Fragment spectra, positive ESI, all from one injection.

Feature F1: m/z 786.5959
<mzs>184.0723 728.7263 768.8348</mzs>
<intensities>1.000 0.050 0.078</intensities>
<label>"C5H15NO4P+" "" ""</label>
Which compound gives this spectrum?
Lipid: PC 36:2 (C44H84NO8P, [M+H]+). Eluted at 4889 s.

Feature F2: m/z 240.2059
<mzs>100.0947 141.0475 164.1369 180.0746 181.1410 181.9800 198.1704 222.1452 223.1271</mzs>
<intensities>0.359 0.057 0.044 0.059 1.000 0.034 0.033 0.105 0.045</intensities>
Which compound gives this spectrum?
Not annotated. Eluted at 4942 s.

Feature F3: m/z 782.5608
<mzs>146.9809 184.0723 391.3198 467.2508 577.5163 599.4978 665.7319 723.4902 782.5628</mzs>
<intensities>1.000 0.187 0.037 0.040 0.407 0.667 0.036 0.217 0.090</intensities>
<label>"C2H5NaO4P+" "" "" "" "" "" "" "C39H73NaO8P+ (C3H9N lost)" "precursor"</label>
Annotation?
Lipid PC 34:1 (C42H82NO8P, [M+Na]+); chains and positions are not fixed. Eluted at 5095 s.

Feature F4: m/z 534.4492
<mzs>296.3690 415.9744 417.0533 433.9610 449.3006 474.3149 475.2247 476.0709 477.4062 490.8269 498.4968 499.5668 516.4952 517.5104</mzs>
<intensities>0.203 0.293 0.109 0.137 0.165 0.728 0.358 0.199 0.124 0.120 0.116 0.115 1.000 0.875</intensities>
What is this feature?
No annotation. Eluted at 5130 s.

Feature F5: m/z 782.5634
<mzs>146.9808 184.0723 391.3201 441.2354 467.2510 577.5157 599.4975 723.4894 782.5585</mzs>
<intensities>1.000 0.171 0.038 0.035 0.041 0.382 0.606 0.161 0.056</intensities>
<label>"C2H5NaO4P+" "" "" "" "C23H41NaO6P+" "" "" "C39H73NaO8P+ (C3H9N lost)" "precursor"</label>
What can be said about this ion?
Lipid PC 34:1 (C42H82NO8P, [M+Na]+); chains and positions are not fixed. Eluted at 5160 s.

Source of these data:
Species: Homo sapiens
Acquired on: LTQ Orbitrap Velos
This injection: material: primary human airway epithelial cells; extract: MPLEx chloroform/methanol, lipid phase; treatment: icMERS-CoV infection; time: 48 h; method: lipidomics, positive mode, LC-MS/MS, LTQ Orbitrap Velos
Study: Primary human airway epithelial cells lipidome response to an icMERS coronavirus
